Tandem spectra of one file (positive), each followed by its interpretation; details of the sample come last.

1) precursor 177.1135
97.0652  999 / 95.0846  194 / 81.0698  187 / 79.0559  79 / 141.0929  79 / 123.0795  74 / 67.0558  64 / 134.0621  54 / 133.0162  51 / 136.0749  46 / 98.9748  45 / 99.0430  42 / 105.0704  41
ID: Likely formula C8H16O4 ([M+H]+, ion C8H17O4+). Eluted at 0.8 min.
Candidates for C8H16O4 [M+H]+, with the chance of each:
CC(O)C1(O)CCC(O)OC1C (in silico) 0.14
2,4,6-trimethyloxane-3,4,5-triol, CC1OC(C)C(O)C(C)(O)C1O 0.10
none of these 0.76
Fragment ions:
67.0558 = C5H7+
79.0559 = C6H7+ loss of C2H10O4
81.0698 = C6H9+ loss of C2H8O4
95.0846 = C7H11+ loss of CH6O4
97.0652 = C6H9O+ loss of C2H8O3
99.0430 = C5H7O2+ loss of C3H10O2
105.0704 = C8H9+ loss of H8O4
123.0795 = C8H11O+ loss of 3 H2O
141.0929 = C8H13O2+ loss of 2 H2O

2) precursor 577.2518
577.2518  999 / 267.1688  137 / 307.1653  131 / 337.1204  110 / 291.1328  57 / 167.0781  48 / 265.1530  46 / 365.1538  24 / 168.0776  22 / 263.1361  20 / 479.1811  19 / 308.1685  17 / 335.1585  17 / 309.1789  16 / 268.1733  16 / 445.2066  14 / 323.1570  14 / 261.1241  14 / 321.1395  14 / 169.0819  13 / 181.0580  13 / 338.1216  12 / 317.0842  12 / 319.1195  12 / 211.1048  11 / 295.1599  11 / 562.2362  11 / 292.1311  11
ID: Level 4: C33H34F2N2O5 | [M+H]+. Eluted at 3.5 min.
Fragment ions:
181.0580 = C9H7F2N2+
211.1048 = C11H13F2N2+
263.1361 = C15H17F2N2+
577.2518 = precursor

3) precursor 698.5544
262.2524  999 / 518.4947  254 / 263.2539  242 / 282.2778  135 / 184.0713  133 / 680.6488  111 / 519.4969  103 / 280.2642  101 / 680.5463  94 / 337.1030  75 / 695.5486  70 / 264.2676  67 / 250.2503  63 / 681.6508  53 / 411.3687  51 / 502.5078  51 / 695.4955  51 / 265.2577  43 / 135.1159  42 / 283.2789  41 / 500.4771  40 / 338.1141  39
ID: Likely formula C40H75NO8 ([M+H]+, ion C40H76NO8+). Class: Sphingolipids. Eluted at 9.7 min.
Fragment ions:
135.1159 = C10H15+
262.2524 = C18H32N+
264.2676 = C18H34N+
280.2642 = C18H34NO+
282.2778 = C18H36NO+
518.4947 = C34H64NO2+
680.5463 = C40H74NO7+ loss of H2O

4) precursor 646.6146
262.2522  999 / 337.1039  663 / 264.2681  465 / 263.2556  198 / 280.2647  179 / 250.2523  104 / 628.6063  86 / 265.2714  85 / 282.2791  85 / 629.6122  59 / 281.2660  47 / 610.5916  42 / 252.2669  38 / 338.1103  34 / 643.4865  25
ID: Level 3: Cer 42:3;O2 | C42H79NO3 | [M+H]+. Only the total of carbons and double bonds is known. Eluted at 10.2 min.
Fragment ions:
250.2523 = C17H32N+
262.2522 = C18H32N+
264.2681 = C18H34N+
280.2647 = C18H34NO+
282.2791 = C18H36NO+
610.5916 = C42H76NO+ loss of 2 H2O
628.6063 = C42H78NO2+ loss of H2O

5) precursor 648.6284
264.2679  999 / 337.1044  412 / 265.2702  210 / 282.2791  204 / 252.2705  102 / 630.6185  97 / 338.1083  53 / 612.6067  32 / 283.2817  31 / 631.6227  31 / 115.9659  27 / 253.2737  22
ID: [M+H]+ of Cer 18:1;O2/24:1, C42H81NO3 (rule-based lipid annotation). Eluted at 11.7 min.
Fragment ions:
252.2705 = C17H34N+
264.2679 = C18H34N+
282.2791 = C18H36NO+
630.6185 = C42H80NO2+ loss of H2O

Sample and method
Source: Homo sapiens
Acquired on: maXis
Study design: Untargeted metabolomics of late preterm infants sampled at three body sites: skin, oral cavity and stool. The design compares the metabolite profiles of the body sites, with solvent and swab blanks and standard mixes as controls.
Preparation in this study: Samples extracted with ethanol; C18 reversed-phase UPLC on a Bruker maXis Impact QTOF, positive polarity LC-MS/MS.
Material: feces
Clinical group: healthy late preterm infant
Method: C18 RP-UPLC maXis Impact positive mode
Repository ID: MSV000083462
